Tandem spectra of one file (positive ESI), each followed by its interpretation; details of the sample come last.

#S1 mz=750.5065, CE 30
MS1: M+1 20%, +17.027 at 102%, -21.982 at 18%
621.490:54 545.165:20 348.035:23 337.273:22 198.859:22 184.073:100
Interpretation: PC 34:6, C42H72NO8P, [M+H]+; phosphatidylcholine by its class-specific fragments. Sum composition; the individual chains are not resolved. Elutes at 7.0 min.
Annotated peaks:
- 184.073 = C5H15NO4P+
- 337.273 = C21H37O3+

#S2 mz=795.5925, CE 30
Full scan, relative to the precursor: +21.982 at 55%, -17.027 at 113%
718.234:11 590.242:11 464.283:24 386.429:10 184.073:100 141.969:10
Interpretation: Unknown. Elutes at 7.0 min.

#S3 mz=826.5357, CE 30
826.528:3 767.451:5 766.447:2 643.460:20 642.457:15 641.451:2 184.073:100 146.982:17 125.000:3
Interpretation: [M+H]+ of PC 40:10, C48H76NO8P. Confidence 0.94. Elutes at 7.0 min.
Annotated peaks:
- 184.073 = C5H15NO4P+
- 643.460 = C42H61NO4+•
- 826.528 = precursor

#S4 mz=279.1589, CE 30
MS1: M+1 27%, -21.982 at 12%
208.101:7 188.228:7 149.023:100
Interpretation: Ion formula C16H23O4+; adduct and structure open. Confidence 1.00. Elutes at 7.0 min.
Annotated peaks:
- 149.023 = C8H5O3+
Candidates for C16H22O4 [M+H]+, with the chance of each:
- Dibutyl phthalate, CCCCOC(=O)c1ccccc1C(=O)OCCCC, p=0.26
- Diisobutyl phthalate, CC(C)COC(=O)c1ccccc1C(=O)OCC(C)C, p=0.07
- Octyl hydrogen phthalate, CCCCCCCCOC(=O)c1ccccc1C(=O)O, p=0.06
- not listed, p=0.61

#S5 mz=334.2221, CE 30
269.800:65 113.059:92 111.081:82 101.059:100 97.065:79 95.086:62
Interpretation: Ion formula C16H32NO6+; adduct and structure open. Confidence 0.92. Elutes at 7.0 min.
Annotated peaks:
- 95.086 = C7H11+
- 97.065 = C6H9O+
- 101.059 = C5H9O2+
- 111.081 = C7H11O+
- 113.059 = C6H9O2+

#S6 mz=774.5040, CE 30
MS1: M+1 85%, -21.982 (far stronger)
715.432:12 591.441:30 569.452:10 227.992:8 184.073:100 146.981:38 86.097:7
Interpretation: Ion formula C42H74NNaO8P+; adduct and structure open. Confidence 0.96. Elutes at 7.1 min.
Annotated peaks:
- 86.097 = C5H12N+
- 146.981 = C2H5NaO4P+
- 591.441 = C39H59O4+

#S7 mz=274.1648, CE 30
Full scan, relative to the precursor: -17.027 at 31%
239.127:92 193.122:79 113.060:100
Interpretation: Ion formula C13H24NO5+; adduct and structure open. Confidence 0.94. Elutes at 7.1 min.
Annotated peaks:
- 113.060 = C6H9O2+
- 193.122 = C12H17O2+
- 239.127 = C13H19O4+

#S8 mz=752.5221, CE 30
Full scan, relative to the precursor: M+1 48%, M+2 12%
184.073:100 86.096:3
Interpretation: C42H75NO8P+; most likely C42H74NO8P as [M+H]+. No structure assigned. Likely class: Glycerophospholipids. Confidence 0.99. Elutes at 7.1 min.
Annotated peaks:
- 184.073 = C5H15NO4P+

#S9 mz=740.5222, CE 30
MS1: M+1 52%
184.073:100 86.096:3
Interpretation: Ion formula C41H75NO8P+; adduct and structure open. Confidence 1.00. Elutes at 7.1 min.
Annotated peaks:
- 184.073 = C5H15NO4P+

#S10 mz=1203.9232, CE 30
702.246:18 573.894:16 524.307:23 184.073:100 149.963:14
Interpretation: Unknown. Elutes at 7.1 min.

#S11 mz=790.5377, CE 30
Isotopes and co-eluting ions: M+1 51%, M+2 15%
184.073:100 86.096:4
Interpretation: Tentative composition C45H77NO8P+. Elutes at 7.1 min.
Annotated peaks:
- 184.073 = C5H15NO4P+

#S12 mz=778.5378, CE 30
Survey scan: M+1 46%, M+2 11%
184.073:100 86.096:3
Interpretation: C44H77NO8P+; most likely C44H76NO8P as [M+H]+. No structure assigned. Confidence 0.97. Elutes at 7.1 min.
Annotated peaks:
- 184.073 = C5H15NO4P+

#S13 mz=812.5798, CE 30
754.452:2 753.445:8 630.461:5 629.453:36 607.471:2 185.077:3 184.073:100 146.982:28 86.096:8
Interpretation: Tentative composition C45H83NO9P+. Elutes at 7.1 min.
Annotated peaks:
- 86.096 = C5H12N+
- 184.073 = C5H15NO4P+
- 629.453 = C35H66O7P+

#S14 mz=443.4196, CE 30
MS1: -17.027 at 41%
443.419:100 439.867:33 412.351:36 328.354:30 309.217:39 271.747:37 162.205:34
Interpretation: Not annotated. Elutes at 7.1 min.

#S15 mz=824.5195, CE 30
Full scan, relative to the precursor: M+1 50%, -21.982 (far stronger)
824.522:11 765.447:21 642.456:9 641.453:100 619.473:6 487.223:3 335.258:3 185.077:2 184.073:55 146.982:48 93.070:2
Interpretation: C46H76NNaO8P+; most likely C46H76NO8P as [M+Na]+. No structure assigned. Confidence 0.99. Elutes at 7.1 min.
Annotated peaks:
- 146.982 = C2H5NaO4P+
- 619.473 = C41H63O4+
- 765.447 = C43H67NaO8P+
- 824.522 = precursor

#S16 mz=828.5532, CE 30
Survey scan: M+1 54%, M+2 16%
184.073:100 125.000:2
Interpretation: C48H79NO8P+; most likely C48H78NO8P as [M+H]+. No structure assigned. Likely class: Glycerophospholipids. Confidence 0.99. Elutes at 7.1 min.
Annotated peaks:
- 184.073 = C5H15NO4P+

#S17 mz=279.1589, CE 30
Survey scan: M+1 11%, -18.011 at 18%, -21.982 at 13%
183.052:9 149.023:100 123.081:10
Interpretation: Ion formula C16H23O4+; adduct and structure open. Confidence 0.92. Elutes at 7.1 min.
Annotated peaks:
- 123.081 = C8H11O+
- 149.023 = C8H5O3+
Candidates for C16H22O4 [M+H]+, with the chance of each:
- Dibutyl phthalate, CCCCOC(=O)c1ccccc1C(=O)OCCCC, p=0.26
- Diisobutyl phthalate, CC(C)COC(=O)c1ccccc1C(=O)OCC(C)C, p=0.04
- Octyl hydrogen phthalate, CCCCCCCCOC(=O)c1ccccc1C(=O)O, p=0.04
- MEHP, CCCCC(CC)COC(=O)c1ccccc1C(=O)O, p=0.03
- not listed, p=0.63

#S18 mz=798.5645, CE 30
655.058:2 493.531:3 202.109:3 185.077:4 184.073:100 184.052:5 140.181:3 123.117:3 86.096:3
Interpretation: [M+H]+ of PC 36:4;O, C44H80NO9P. Confidence 0.96. Elutes at 7.1 min.
Annotated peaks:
- 184.073 = C5H15NO4P+

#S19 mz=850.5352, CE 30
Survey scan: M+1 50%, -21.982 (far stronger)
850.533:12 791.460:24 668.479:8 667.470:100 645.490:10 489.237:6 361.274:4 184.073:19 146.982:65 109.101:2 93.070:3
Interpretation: C48H78NNaO8P+; most likely C48H78NO8P as [M+Na]+. No structure assigned. Likely class: Glycerophospholipids. Confidence 0.97. Elutes at 7.2 min.
Annotated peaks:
- 146.982 = C2H5NaO4P+
- 489.237 = C25H39NaO6P+
- 791.460 = C45H69NaO8P+
- 850.533 = precursor

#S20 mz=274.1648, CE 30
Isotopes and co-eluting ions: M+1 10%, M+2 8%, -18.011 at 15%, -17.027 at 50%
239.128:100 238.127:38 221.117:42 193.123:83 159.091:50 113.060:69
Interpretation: C13H24NO5+; most likely C13H20O5 as [M+NH4]+. No structure assigned. Confidence 0.94. Elutes at 7.2 min.
Annotated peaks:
- 113.060 = C6H9O2+
- 221.117 = C13H17O3+
- 239.128 = C13H19O4+

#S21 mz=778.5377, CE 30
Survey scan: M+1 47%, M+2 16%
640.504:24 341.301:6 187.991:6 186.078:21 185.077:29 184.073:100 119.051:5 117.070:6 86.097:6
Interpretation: Lipid: PC 36:6 (C44H76NO8P, [M+H]+). Elutes at 7.2 min.
Annotated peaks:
- 86.097 = C5H12N+
- 117.070 = C9H9+
- 184.073 = C5H15NO4P+
- 640.504 = C37H71NO5P+

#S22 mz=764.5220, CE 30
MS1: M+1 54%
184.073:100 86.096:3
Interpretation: Tentative composition C43H75NO8P+. Elutes at 7.2 min.
Annotated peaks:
- 184.073 = C5H15NO4P+

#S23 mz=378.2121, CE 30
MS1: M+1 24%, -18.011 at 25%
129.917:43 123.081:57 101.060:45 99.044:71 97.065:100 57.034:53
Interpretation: C17H32NO8+; most likely C17H28O8 as [M+NH4]+. No structure assigned. Confidence 0.89. Elutes at 7.2 min.
Annotated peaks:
- 57.034 = C3H5O+
- 97.065 = C6H9O+
- 99.044 = C5H7O2+
- 101.060 = C5H9O2+
- 123.081 = C8H11O+
Candidates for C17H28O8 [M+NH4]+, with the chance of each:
- C(OCC(COCC1CO1)(COCC1CO1)COCC1CO1)C1CO1, p=0.29
- CCC(=O)OCC(COC(=O)CC)(COC(=O)CC)COC(=O)CC, p=0.05
- not listed, p=0.66

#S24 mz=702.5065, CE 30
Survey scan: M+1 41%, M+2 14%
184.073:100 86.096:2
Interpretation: Level 3: PC 30:2 | C38H72NO8P | [M+H]+. Only the total of carbons and double bonds is known. Elutes at 7.2 min.
Annotated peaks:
- 184.073 = C5H15NO4P+

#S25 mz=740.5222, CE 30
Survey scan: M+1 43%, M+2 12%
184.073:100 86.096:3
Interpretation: Tentative composition C41H75NO8P+. Elutes at 7.2 min.
Annotated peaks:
- 184.073 = C5H15NO4P+

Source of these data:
Organism: Caenorhabditis elegans
Acquired on: Thermo Orbitrap ID-X Tribrid
Genotype: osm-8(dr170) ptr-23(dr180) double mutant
Medium: NGM plates with OP50, 51 mM NaCl
Material: whole worms (day 1 adults)
Method: positive mode lipidomics, C18
Time: day 1 adult
Sample: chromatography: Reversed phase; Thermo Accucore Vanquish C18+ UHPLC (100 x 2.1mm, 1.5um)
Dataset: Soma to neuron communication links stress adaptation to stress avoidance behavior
